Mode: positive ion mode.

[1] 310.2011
m/z=56.9530, I=1338
m/z=58.9740, I=5869
m/z=72.9420, I=403
m/z=81.0900, I=699
m/z=88.1151, I=386
m/z=97.0040, I=367
m/z=101.0230, I=9999 C4H5O3+
m/z=102.0300, I=976
m/z=116.8840, I=429
m/z=123.1600, I=1238
m/z=124.0690, I=348
m/z=125.9820, I=401 C4NO4+ (loss of C13H28)
m/z=149.0131, I=561
m/z=159.0190, I=455
m/z=163.9071, I=1449
m/z=202.1190, I=419
m/z=208.2490, I=396
m/z=265.0680, I=611
m/z=274.1170, I=399
m/z=287.2080, I=342
m/z=291.9091, I=847
m/z=293.1221, I=378
Call: Ion formula C17H28NO4+; adduct and structure open. It comes off at 4.6 min.

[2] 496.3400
m/z=86.0571, I=529
m/z=87.0620, I=230
m/z=104.1070, I=6933 C5H14NO+
m/z=105.1100, I=1771
m/z=184.0741, I=9999
m/z=185.0430, I=2810
m/z=314.3511, I=376
m/z=441.1381, I=285
m/z=479.3650, I=2469
Call: lysophosphatidylcholine; LPC 16:0; C24H50NO7P; [M+H]+. Branching and the place of the chain on the backbone are not determined. It comes off at 23.6 min.

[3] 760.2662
m/z=69.0350, I=430
m/z=81.0731, I=723
m/z=95.0670, I=1028
m/z=97.1300, I=906
m/z=109.0230, I=1235
m/z=111.0940, I=270
m/z=123.1190, I=727
m/z=137.1250, I=397
m/z=143.1190, I=220
m/z=184.0421, I=1167
m/z=221.2240, I=1020
m/z=239.2580, I=698
m/z=264.2900, I=452
m/z=281.8271, I=275
m/z=282.2061, I=9999 C16H28NO3+
m/z=298.9960, I=236
Call: Ion formula C33H46NO19+; adduct and structure open. It comes off at 18.6 min.

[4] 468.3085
m/z=184.0760, I=9999 C12H10NO+
m/z=258.1081, I=255
m/z=285.2451, I=448
m/z=450.3450, I=1427
Call: Ion formula C22H47NO7P+; adduct and structure open. Likely class: Glycerophospholipids. It comes off at 14.6 min.

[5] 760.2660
m/z=72.9831, I=700
m/z=81.0570, I=260
m/z=91.0121, I=442
m/z=109.0780, I=292
m/z=148.9830, I=238
m/z=184.0020, I=9999
m/z=185.0260, I=1235
m/z=186.0640, I=1017
m/z=223.0690, I=1174
m/z=225.0620, I=401
m/z=239.1800, I=269
m/z=268.8980, I=226
m/z=281.0880, I=274
m/z=285.0171, I=1564
m/z=299.0461, I=1969
m/z=300.2830, I=536
m/z=341.1161, I=382
m/z=355.0700, I=6855 C8H19O15+
m/z=359.0610, I=1921 C14H15O11+
m/z=361.0950, I=229
m/z=371.0850, I=1164
m/z=429.0861, I=1171 C14H21O15+
Call: Ion formula C33H46NO19+; adduct and structure open. It comes off at 23.5 min.

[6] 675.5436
m/z=184.0750, I=9999 C12H10NO+
m/z=185.0511, I=2929
m/z=186.0610, I=1444
m/z=509.3221, I=222
m/z=565.2791, I=570
m/z=621.3961, I=616
Call: Lipid SM 32:1;O2 (C37H75N2O6P, [M+H]+); chains and positions are not fixed. It comes off at 22.6 min.

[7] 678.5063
m/z=184.1111, I=9999 C13H14N+
m/z=185.0070, I=3269
m/z=186.0450, I=1472
m/z=512.3490, I=239
m/z=568.4120, I=287
m/z=624.2980, I=217
Call: C36H73NO8P+; most likely C36H72NO8P as [M+H]+. No structure assigned. Likely class: Glycerophospholipids. It comes off at 22.2 min.

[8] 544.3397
m/z=60.0300, I=212
m/z=87.0920, I=223
m/z=104.0301, I=6581
m/z=105.0321, I=1562
m/z=184.0730, I=9999 C5H15NO4P+
m/z=185.0930, I=2403 C6H18O4P+
m/z=486.3820, I=361
m/z=527.4561, I=1312
Call: Ion formula C28H51NO7P+; adduct and structure open. It comes off at 15.5 min.

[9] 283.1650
m/z=57.0271, I=307
m/z=69.0620, I=209
m/z=88.0561, I=3728
m/z=142.0851, I=9999 C7H12NO2+ (loss of C7H11NO2)
Call: Ion formula C14H23N2O4+; adduct and structure open. It comes off at 19.8 min.

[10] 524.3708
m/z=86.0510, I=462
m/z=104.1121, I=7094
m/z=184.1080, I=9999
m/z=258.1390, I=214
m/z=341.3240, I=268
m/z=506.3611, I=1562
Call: Ion formula C26H55NO7P+; adduct and structure open. It comes off at 20.4 min.

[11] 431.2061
m/z=69.0211, I=441
m/z=83.9590, I=315
m/z=85.0890, I=289
m/z=99.0070, I=764 C4H3O3+
m/z=102.1020, I=334
m/z=107.0930, I=930
m/z=117.0900, I=662 C6H13O2+
m/z=118.0670, I=351
m/z=119.0851, I=9999 C9H11+
m/z=120.1241, I=2732
m/z=123.1520, I=967
m/z=129.1020, I=284
m/z=133.0710, I=456
m/z=135.0811, I=3864 C9H11O+
m/z=136.0601, I=909
m/z=143.0850, I=544 C11H11+
m/z=184.0971, I=504
m/z=202.0950, I=963
m/z=216.0590, I=565
m/z=218.0710, I=517
m/z=284.7891, I=323
m/z=414.1931, I=521
Call: Ion formula C24H31O7+; adduct and structure open. It comes off at 9.9 min.

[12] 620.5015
m/z=86.0971, I=330
m/z=104.1070, I=9999 C5H14NO+
m/z=184.0760, I=1142
Call: Lipid LPC O-26:1 (C34H70NO6P, [M+H]+); chains and positions are not fixed. It comes off at 22.8 min.

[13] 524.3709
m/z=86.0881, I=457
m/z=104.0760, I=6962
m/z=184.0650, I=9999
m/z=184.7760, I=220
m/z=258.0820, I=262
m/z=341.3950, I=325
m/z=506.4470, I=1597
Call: Ion formula C26H55NO7P+; adduct and structure open. Likely class: Glycerophospholipids. It comes off at 20.6 min.

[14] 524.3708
m/z=104.0910, I=7524
m/z=184.0760, I=9999 C12H10NO+
m/z=258.1110, I=255
m/z=341.3151, I=347
m/z=464.3321, I=220
m/z=506.4060, I=1843
Call: Ion formula C26H55NO7P+; adduct and structure open. Likely class: Glycerophospholipids. It comes off at 19.5 min.

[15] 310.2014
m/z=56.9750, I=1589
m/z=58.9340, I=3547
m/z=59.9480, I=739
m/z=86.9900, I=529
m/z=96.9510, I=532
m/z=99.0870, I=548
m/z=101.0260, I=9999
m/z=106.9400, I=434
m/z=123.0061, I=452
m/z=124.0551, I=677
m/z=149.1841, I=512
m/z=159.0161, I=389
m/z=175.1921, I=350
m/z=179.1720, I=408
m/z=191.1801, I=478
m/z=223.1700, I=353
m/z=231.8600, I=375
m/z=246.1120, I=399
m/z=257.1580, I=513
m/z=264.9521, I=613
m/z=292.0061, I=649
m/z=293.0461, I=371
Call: Ion formula C17H28NO4+; adduct and structure open. It comes off at 3.5 min.

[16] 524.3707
m/z=70.9870, I=235
m/z=86.0691, I=649
m/z=104.1230, I=6786
m/z=105.1321, I=1471
m/z=123.0870, I=281
m/z=124.9860, I=200
m/z=184.0750, I=9999 C12H10NO+
m/z=185.0680, I=2688 C8H11NO4+•
m/z=258.1530, I=250
m/z=259.0791, I=274
m/z=342.2290, I=304
m/z=412.9310, I=214
m/z=469.2521, I=514
m/z=507.4340, I=2049
Call: Ion formula C26H55NO7P+; adduct and structure open. Likely class: Glycerophospholipids. It comes off at 22.3 min.

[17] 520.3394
m/z=86.0871, I=663
m/z=104.1080, I=6640
m/z=105.1391, I=1867
m/z=159.0370, I=247
m/z=184.0730, I=9999 C5H15NO4P+
m/z=184.9820, I=2612
m/z=299.0640, I=381
m/z=301.0951, I=392
m/z=382.3090, I=248
m/z=383.2761, I=203
m/z=384.3791, I=338
m/z=485.4010, I=214
m/z=503.3210, I=2008
Call: LPC 18:2, C26H50NO7P, [M+H]+; lysophosphatidylcholine by its class-specific fragments. It comes off at 16.7 min.

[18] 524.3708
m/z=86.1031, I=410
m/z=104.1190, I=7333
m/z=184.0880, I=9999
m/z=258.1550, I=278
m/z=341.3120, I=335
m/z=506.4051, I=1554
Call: Ion formula C26H55NO7P+; adduct and structure open. It comes off at 19.7 min.

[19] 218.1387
m/z=45.9220, I=702
m/z=55.0150, I=1615
m/z=55.9771, I=735
m/z=68.9801, I=497
m/z=70.0331, I=568
m/z=83.0630, I=1482
m/z=84.0340, I=527
m/z=100.1121, I=9999 C6H14N+ (loss of C4H6O4)
m/z=101.0690, I=1387
m/z=101.9810, I=734
m/z=111.0431, I=2375 C6H7O2+ (loss of C4H13NO2)
m/z=112.0880, I=2666
m/z=122.9861, I=529
m/z=129.1500, I=711
m/z=130.1490, I=566
m/z=136.1321, I=572
m/z=146.9960, I=590
m/z=155.0890, I=1529
m/z=156.0640, I=4807
m/z=157.9820, I=496
m/z=171.9910, I=585
m/z=174.0840, I=2231
Call: Ion formula C10H20NO4+; adduct and structure open. It comes off at 12.1 min.

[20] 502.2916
m/z=71.0640, I=2322
m/z=85.0960, I=1918
m/z=86.0561, I=1007
m/z=86.9911, I=1089
m/z=88.0940, I=8087
m/z=89.0801, I=8946
m/z=119.0520, I=1750
m/z=121.0660, I=4165
m/z=133.1120, I=9999
m/z=147.0921, I=1323
m/z=165.0840, I=6212
m/z=166.9770, I=1025
m/z=177.0300, I=3444 C6H10O4P+
m/z=209.0590, I=2311 C14H9O2+
m/z=247.1761, I=2909
m/z=271.1740, I=1823
m/z=291.2550, I=8030 C19H33NO+•
m/z=315.1530, I=1013
m/z=359.1551, I=9252
m/z=361.2730, I=5718 C23H37O3+ (loss of C2H8NO4P)
m/z=443.1590, I=1020
m/z=485.3670, I=4229
Call: Fragments are those of a lysophosphatidylethanolamine. Mass fits LPE 20:4, C25H44NO7P, as [M+H]+. It comes off at 15.8 min.

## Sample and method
Species: Homo sapiens
Instrument: Orbitrap Eclipse
Sample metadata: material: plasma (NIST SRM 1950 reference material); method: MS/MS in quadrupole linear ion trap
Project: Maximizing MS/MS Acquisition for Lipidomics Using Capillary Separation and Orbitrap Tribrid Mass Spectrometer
Keywords: lipidomics, nanoLC, tribrid instrument
Accession: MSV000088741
